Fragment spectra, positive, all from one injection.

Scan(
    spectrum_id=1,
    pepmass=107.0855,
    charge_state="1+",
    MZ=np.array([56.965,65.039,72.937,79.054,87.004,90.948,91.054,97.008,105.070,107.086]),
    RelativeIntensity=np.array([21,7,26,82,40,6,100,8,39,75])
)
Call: Ion formula C8H11+; adduct and structure open. tR 46 s.
Peaks:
- 65.039: C5H5+
- 79.054: C6H7+
- 91.054: C7H7+
- 107.086: C8H11+ precursor

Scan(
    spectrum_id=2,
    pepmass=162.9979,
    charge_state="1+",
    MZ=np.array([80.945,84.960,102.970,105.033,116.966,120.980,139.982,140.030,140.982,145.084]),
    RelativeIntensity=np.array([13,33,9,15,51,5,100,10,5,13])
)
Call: Unassigned. tR 69 s.

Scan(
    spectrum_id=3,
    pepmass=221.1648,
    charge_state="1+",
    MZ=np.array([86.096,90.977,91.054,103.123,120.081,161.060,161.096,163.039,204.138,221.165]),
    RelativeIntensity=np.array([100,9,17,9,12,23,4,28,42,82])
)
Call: C13H21N2O+; most likely C13H20N2O as [M+H]+. No structure assigned. Likely class: Benzene and substituted derivatives. tR 88 s.
Peaks:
- 86.096: C5H12N+
- 91.054: C7H7+
- 103.123: C5H15N2+
- 120.081: C8H10N+
- 204.138: C13H18NO+
- 221.165: C13H21N2O+ precursor
Ranked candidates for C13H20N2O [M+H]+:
- N-(5-aminopentyl)-2-phenylacetamide, NCCCCCNC(=O)Cc1ccccc1 (in silico): 0.23
- something else: 0.77

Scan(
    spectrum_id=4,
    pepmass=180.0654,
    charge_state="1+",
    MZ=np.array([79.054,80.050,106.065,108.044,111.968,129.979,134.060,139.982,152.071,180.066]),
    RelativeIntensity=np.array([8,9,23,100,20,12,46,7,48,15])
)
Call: Ion formula C9H10NO3+; adduct and structure open. tR 68 s.
Peaks:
- 79.054: C6H7+
- 80.050: C5H6N+
- 106.065: C7H8N+
- 108.044: C6H6NO+
- 134.060: C8H8NO+
- 152.071: C8H10NO2+
- 180.066: C9H10NO3+ precursor
Ranked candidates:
- 2-[2-formyl-5-(hydroxymethyl)pyrrol-1-yl]propanoic acid, CC(C(=O)O)n1c(C=O)ccc1CO as [M+H-H2O]+ (in silico): 0.08
- CC1C(=O)OCc2ccc(C=O)n21 as [M+H]+: 0.04
- something else: 0.88

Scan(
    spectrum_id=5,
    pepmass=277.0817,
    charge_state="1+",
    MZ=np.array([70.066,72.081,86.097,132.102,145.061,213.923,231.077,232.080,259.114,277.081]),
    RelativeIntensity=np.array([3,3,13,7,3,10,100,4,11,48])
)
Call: Best ion formula, uncertain: C13H13N2O5+. tR 40 s.
Peaks:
- 231.077: C12H11N2O3+
- 277.081: C13H13N2O5+ precursor

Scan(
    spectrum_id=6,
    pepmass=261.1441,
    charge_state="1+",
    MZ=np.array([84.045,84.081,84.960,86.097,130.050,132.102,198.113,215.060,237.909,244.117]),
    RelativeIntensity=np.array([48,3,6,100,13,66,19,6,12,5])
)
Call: C11H20N2O5, seen as [M+H]+. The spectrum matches gamma-Glutamylleucine, CC(C)CC(NC(=O)CCC(N)C(=O)O)C(=O)O (MSI level 2). A positional isomer or stereoisomer could give the same spectrum. (Organic acids and derivatives > Carboxylic acids and derivatives). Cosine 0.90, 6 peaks. tR 56 s.
Peaks:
- 84.045: C4H6NO+
- 86.097: C5H12N+
- 130.050: C5H8NO3+
- 132.102: C6H14NO2+
- 198.113: C10H16NO3+
- 244.117: C11H18NO5+

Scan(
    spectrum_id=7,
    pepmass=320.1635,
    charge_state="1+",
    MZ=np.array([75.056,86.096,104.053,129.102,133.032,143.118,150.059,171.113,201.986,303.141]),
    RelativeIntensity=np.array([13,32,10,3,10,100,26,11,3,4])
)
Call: C13H26N3O4S+; most likely C13H25N3O4S as [M+H]+. No structure assigned. tR 110 s.
Peaks:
- 75.056: C2H7N2O+
- 86.096: C5H12N+
- 104.053: C4H10NS+
- 133.032: C5H9O2S+
- 143.118: C7H15N2O+
- 150.059: C5H12NO2S+
- 171.113: C8H15N2O2+
Ranked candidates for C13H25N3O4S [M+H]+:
- Gly-Ile-Met, CCC(C)C(NC(=O)CN)C(=O)NC(CCSC)C(=O)O: 0.17
- something else: 0.83

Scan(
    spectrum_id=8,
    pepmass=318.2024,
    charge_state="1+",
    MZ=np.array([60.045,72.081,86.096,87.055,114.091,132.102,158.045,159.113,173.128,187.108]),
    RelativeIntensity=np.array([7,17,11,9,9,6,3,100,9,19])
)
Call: C14H28N3O5+; most likely C14H27N3O5 as [M+H]+. No structure assigned. Likely class: Carboxylic acids and derivatives. tR 100 s.
Peaks:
- 60.045: C2H6NO+
- 72.081: C4H10N+
- 86.096: C5H12N+
- 87.055: C3H7N2O+
- 114.091: C6H12NO+
- 132.102: C6H14NO2+
- 159.113: C7H15N2O2+
- 173.128: C8H17N2O2+
- 187.108: C8H15N2O3+
Ranked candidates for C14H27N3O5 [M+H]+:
- Ser-Val-Leu, CC(C)CC(NC(=O)C(NC(=O)C(N)CO)C(C)C)C(=O)O: 0.15
- Ser-Val-Ile, CCC(C)C(NC(=O)C(NC(=O)C(N)CO)C(C)C)C(=O)O: 0.12
- something else: 0.73

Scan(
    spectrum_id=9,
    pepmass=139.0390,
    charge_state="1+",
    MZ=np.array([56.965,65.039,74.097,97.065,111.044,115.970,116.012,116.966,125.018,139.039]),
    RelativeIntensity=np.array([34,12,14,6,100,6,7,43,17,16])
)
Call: C7H7O3+; most likely C7H6O3 as [M+H]+. No structure assigned. tR 63 s.
Peaks:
- 65.039: C5H5+
- 111.044: C6H7O2+
- 139.039: C7H7O3+ precursor
Ranked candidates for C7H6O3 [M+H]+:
- 3,4-Dihydroxybenzaldehyde, O=Cc1ccc(O)c(O)c1: 0.18
- 3,5-Dihydroxybenzaldehyde, O=Cc1cc(O)cc(O)c1: 0.07
- 2,3-Dihydroxybenzaldehyde, O=Cc1cccc(O)c1O: 0.05
- 2,5-Dihydroxybenzaldehyde, O=Cc1cc(O)ccc1O: 0.03
- something else: 0.67

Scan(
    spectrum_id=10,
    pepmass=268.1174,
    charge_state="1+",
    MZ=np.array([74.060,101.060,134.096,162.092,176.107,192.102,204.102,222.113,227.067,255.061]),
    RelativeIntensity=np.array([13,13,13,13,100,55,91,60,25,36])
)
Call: Ion formula C13H18NO5+; adduct and structure open. tR 57 s.
Peaks:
- 74.060: C3H8NO+
- 101.060: C5H9O2+
- 134.096: C9H12N+
- 162.092: C10H12NO+
- 176.107: C11H14NO+
- 192.102: C11H14NO2+
- 204.102: C12H14NO2+
- 222.113: C12H16NO3+

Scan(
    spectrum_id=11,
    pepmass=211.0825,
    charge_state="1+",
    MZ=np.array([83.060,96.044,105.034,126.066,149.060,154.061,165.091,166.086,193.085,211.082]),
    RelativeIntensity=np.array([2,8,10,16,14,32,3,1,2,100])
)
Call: C8H11N4O3+; most likely C8H10N4O3 as [M+H]+. No structure assigned. tR 69 s.
Peaks:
- 83.060: C4H7N2+
- 96.044: C5H6NO+
- 126.066: C5H8N3O+
- 154.061: C6H8N3O2+
- 211.082: C8H11N4O3+ precursor
Ranked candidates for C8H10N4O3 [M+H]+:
- 1,3,7-trimethyluric acid, Cn1c(=O)c2c(nc(O)n2C)n(C)c1=O: 0.40
- 1,7,9-trimethyl-3H-purine-2,6,8-trione, Cn1c(=O)[nH]c2c(c1=O)n(C)c(=O)n2C: 0.12
- 1,3,9-trimethyluric acid, Cn1c(=O)c2[nH]c(=O)n(C)c2n(C)c1=O: 0.10
- something else: 0.38

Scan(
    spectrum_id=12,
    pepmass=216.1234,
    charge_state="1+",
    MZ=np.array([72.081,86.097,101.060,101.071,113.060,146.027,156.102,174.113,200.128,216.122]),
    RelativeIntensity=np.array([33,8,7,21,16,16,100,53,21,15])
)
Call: C10H18NO4+; most likely C10H17NO4 as [M+H]+. No structure assigned. tR 56 s.
Peaks:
- 72.081: C4H10N+
- 86.097: C5H12N+
- 101.060: C5H9O2+
- 113.060: C6H9O2+
- 156.102: C8H14NO2+
- 174.113: C8H16NO3+
- 216.122: C10H18NO4+ precursor

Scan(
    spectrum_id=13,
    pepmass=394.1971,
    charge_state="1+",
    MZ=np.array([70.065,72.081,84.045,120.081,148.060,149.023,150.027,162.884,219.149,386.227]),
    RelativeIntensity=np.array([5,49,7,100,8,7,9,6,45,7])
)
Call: C19H28N3O6+; most likely C19H27N3O6 as [M+H]+. No structure assigned. tR 76 s.
Peaks:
- 70.065: C4H8N+
- 72.081: C4H10N+
- 84.045: C4H6NO+
- 120.081: C8H10N+
- 148.060: C5H10NO4+
- 149.023: C8H5O3+
- 219.149: C13H19N2O+
Ranked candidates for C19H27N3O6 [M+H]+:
- Phe-Val-Glu, CC(C)C(NC(=O)C(N)Cc1ccccc1)C(=O)NC(CCC(=O)O)C(=O)O: 0.23
- Val-Phe-Glu, CC(C)C(N)C(=O)NC(Cc1ccccc1)C(=O)NC(CCC(=O)O)C(=O)O: 0.05
- something else: 0.72

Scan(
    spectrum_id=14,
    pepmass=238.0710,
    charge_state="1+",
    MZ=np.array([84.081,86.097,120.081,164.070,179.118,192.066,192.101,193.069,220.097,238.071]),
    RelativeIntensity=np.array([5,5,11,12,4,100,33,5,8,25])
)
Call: C11H12NO5+; most likely C11H11NO5 as [M+H]+. No structure assigned. tR 37 s.
Peaks:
- 120.081: C8H10N+
- 164.070: C9H10NO2+
- 192.066: C10H10NO3+
- 238.071: C11H12NO5+ precursor

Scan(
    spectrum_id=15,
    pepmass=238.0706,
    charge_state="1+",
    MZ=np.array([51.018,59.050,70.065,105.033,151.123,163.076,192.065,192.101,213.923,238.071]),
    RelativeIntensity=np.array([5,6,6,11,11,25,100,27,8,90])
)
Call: C11H12NO5+; most likely C11H11NO5 as [M+H]+. No structure assigned. tR 71 s.
Peaks:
- 59.050: C3H7O+
- 70.065: C4H8N+
- 105.033: C7H5O+
- 163.076: C10H11O2+
- 192.065: C10H10NO3+
- 238.071: C11H12NO5+ precursor

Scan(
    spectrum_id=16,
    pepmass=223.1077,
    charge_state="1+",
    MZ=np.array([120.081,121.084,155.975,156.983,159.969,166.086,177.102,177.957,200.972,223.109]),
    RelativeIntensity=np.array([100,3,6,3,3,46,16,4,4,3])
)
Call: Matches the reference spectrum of Glycyl-L-phenylalanine. Formula C11H14N2O3, ion [M+H]+, structure NCC(=O)NC(Cc1ccccc1)C(=O)O. Compound class: Organic acids and derivatives / Carboxylic acids and derivatives. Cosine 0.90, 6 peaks. tR 46 s.
Peaks:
- 120.081: C8H10N+ phenylalanine immonium
- 166.086: C9H12NO2+ (piece *NC(Cc1ccccc1)C(=O)O)
- 177.102: C10H13N2O+
- 223.109: C11H15N2O3+ precursor

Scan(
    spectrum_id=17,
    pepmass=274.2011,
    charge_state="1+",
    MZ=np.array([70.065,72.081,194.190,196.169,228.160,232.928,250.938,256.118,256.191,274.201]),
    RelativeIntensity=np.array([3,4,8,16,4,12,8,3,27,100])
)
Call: C14H28NO4+; most likely C14H27NO4 as [M+H]+. No structure assigned. tR 58 s.
Peaks:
- 70.065: C4H8N+
- 72.081: C4H10N+
- 194.190: C13H24N+
- 196.169: C12H22NO+
- 228.160: C12H22NO3+
- 256.191: C14H26NO3+
- 274.201: C14H28NO4+ precursor
Ranked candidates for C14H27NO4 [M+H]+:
- CC1NC(CCCCCC(O)CC(=O)O)CCC1O (in silico): 0.15
- CCCC(O)CC1CCCC(CC(O)CC(=O)O)N1 (in silico): 0.04
- something else: 0.81

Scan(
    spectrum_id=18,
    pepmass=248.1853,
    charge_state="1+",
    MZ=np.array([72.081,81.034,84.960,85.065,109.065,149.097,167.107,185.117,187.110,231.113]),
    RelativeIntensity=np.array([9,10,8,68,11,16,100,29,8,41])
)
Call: C12H26NO4+; most likely C12H22O4 as [M+NH4]+. No structure assigned. tR 68 s.
Peaks:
- 81.034: C5H5O+
- 85.065: C5H9O+
- 109.065: C7H9O+
- 149.097: C10H13O+
- 167.107: C10H15O2+
- 185.117: C10H17O3+

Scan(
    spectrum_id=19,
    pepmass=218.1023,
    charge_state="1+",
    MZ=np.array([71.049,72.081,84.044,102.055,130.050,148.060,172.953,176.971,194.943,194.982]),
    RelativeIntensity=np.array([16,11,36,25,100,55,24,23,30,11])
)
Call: C9H16NO5+; most likely C9H15NO5 as [M+H]+. No structure assigned. Likely class: Carboxylic acids and derivatives. tR 40 s.
Peaks:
- 71.049: C4H7O+
- 72.081: C4H10N+
- 84.044: C4H6NO+
- 102.055: C4H8NO2+
- 130.050: C5H8NO3+
- 148.060: C5H10NO4+
Ranked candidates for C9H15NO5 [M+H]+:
- 2-(butanoylamino)pentanedioic acid, CCCC(=O)NC(CCC(=O)O)C(=O)O: 0.30
- something else: 0.70

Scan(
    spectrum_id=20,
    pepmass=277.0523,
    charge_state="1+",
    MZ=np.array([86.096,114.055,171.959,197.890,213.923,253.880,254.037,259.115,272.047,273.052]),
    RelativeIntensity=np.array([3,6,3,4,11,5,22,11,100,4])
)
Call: No annotation. tR 49 s.

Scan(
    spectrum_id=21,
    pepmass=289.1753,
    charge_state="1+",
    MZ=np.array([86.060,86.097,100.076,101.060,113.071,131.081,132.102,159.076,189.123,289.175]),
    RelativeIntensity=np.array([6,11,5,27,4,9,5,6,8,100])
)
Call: Ion formula C13H25N2O5+; adduct and structure open. Likely class: Carboxylic acids and derivatives. tR 38 s.
Peaks:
- 86.060: C4H8NO+
- 86.097: C5H12N+
- 100.076: C5H10NO+
- 101.060: C5H9O2+
- 113.071: C5H9N2O+
- 131.081: C5H11N2O2+
- 132.102: C6H14NO2+
- 159.076: C6H11N2O3+
- 189.123: C8H17N2O3+
- 289.175: C13H25N2O5+ precursor

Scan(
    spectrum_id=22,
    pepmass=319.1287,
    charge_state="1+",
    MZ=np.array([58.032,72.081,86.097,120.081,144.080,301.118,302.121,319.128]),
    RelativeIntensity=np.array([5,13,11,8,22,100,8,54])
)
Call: Best ion formula, uncertain: C16H19N2O5+. tR 71 s.
Peaks:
- 72.081: C4H10N+
- 86.097: C5H12N+
- 120.081: C8H10N+
- 144.080: C10H10N+
- 301.118: C16H17N2O4+
- 319.128: C16H19N2O5+ precursor

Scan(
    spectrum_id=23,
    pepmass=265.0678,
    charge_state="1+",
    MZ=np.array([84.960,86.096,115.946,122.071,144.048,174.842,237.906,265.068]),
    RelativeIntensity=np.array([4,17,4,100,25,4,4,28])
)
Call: Unassigned. tR 67 s.

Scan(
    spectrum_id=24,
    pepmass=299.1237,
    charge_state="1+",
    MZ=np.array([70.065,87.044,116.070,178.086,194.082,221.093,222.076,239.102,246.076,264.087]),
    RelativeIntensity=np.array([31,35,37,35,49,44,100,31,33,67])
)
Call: Ion formula C13H19N2O6+; adduct and structure open. tR 40 s.
Peaks:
- 70.065: C4H8N+
- 87.044: C4H7O2+
- 116.070: C5H10NO2+
- 178.086: C10H12NO2+
- 194.082: C10H12NO3+
- 221.093: C11H13N2O3+
- 222.076: C11H12NO4+
- 239.102: C11H15N2O4+
- 246.076: C13H12NO4+
- 264.087: C13H14NO5+

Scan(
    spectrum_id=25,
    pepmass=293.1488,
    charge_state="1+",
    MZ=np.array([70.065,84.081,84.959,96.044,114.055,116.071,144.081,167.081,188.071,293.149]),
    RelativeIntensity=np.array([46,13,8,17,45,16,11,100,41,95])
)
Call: Ion formula C15H21N2O4+; adduct and structure open. Likely class: Carboxylic acids and derivatives. tR 82 s.
Peaks:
- 70.065: C4H8N+
- 84.081: C5H10N+
- 96.044: C5H6NO+
- 114.055: C5H8NO2+
- 116.071: C5H10NO2+
- 144.081: C10H10N+
- 167.081: C8H11N2O2+
- 188.071: C11H10NO2+
- 293.149: C15H21N2O4+ precursor

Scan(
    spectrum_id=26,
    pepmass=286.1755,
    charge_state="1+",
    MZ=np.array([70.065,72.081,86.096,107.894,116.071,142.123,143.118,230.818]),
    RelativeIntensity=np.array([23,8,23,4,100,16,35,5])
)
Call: C13H24N3O4+; most likely C13H23N3O4 as [M+H]+. No structure assigned. Likely class: Carboxylic acids and derivatives. tR 79 s.
Peaks:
- 70.065: C4H8N+
- 72.081: C4H10N+
- 86.096: C5H12N+
- 116.071: C5H10NO2+
- 142.123: C8H16NO+
- 143.118: C7H15N2O+
Ranked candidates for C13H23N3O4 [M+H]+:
- Gly-Ile-Pro, CCC(C)C(NC(=O)CN)C(=O)N1CCCC1C(=O)O: 0.46
- Gly-Leu-Pro, CC(C)CC(NC(=O)CN)C(=O)N1CCCC1C(=O)O: 0.04
- something else: 0.50

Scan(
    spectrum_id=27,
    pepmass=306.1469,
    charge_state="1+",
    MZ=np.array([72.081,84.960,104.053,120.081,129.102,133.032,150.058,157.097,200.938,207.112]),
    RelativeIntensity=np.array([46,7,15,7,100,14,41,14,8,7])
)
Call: C12H24N3O4S+; most likely C12H23N3O4S as [M+H]+. No structure assigned. Likely class: Carboxylic acids and derivatives. tR 47 s.
Peaks:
- 72.081: C4H10N+
- 104.053: C4H10NS+
- 120.081: C8H10N+
- 129.102: C6H13N2O+
- 133.032: C5H9O2S+
- 150.058: C5H12NO2S+
- 157.097: C7H13N2O2+
- 207.112: C11H15N2O2+
Ranked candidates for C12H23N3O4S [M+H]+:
- Val-Gly-Met, CSCCC(NC(=O)CNC(=O)C(N)C(C)C)C(=O)O: 0.23
- Gly-Val-Met, CSCCC(NC(=O)C(NC(=O)CN)C(C)C)C(=O)O: 0.10
- something else: 0.67

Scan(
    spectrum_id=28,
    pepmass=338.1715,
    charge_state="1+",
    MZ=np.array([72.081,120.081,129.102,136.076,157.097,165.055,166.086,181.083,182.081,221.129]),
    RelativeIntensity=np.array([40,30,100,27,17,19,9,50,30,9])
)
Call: C16H24N3O5+; most likely C16H23N3O5 as [M+H]+. No structure assigned. tR 56 s.
Peaks:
- 72.081: C4H10N+
- 120.081: C8H10N+
- 129.102: C6H13N2O+
- 136.076: C8H10NO+
- 157.097: C7H13N2O2+
- 165.055: C9H9O3+
- 166.086: C9H12NO2+
- 182.081: C9H12NO3+
- 221.129: C12H17N2O2+
Ranked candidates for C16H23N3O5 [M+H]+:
- Gly-Val-Tyr, CC(C)C(NC(=O)CN)C(=O)NC(Cc1ccc(O)cc1)C(=O)O: 0.19
- Val-Gly-Tyr, CC(C)C(N)C(=O)NCC(=O)NC(Cc1ccc(O)cc1)C(=O)O: 0.04
- something else: 0.77

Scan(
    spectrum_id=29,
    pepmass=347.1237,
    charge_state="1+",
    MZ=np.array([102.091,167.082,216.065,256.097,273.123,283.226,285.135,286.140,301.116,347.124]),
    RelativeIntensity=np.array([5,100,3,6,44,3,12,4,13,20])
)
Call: C17H19N2O6+; most likely C17H18N2O6 as [M+H]+. No structure assigned. tR 53 s.
Peaks:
- 102.091: C5H12NO+
- 167.082: C8H11N2O2+
- 256.097: C15H14NO3+
- 273.123: C15H17N2O3+
- 347.124: C17H19N2O6+ precursor

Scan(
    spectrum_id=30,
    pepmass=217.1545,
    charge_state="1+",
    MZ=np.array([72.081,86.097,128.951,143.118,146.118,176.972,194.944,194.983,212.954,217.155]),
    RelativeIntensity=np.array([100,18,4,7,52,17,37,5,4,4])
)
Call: C10H21N2O3+; most likely C10H20N2O3 as [M+H]+. No structure assigned. Likely class: Carboxylic acids and derivatives. tR 102 s.
Peaks:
- 72.081: C4H10N+
- 86.097: C5H12N+
- 143.118: C7H15N2O+
- 146.118: C7H16NO2+
- 217.155: C10H21N2O3+ precursor
Ranked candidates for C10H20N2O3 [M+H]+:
- Valylvaline, CC(C)C(N)C(=O)NC(C(=O)O)C(C)C: 0.13
- something else: 0.87

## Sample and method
Sample origin: Homo sapiens
Instrument: Q Exactive
Study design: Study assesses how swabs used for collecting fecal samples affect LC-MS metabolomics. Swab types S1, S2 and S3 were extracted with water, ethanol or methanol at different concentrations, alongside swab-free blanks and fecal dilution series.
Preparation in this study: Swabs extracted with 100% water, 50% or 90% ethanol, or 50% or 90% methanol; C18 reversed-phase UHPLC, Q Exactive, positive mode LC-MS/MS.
Dose: 50 mg feces
Method: C18 RP-UHPLC Q Exactive positive
Material: feces
Dilution factor: DF10
Study: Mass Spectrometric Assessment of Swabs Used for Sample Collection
Tags: Swab, metabolomics, GNPS, feces
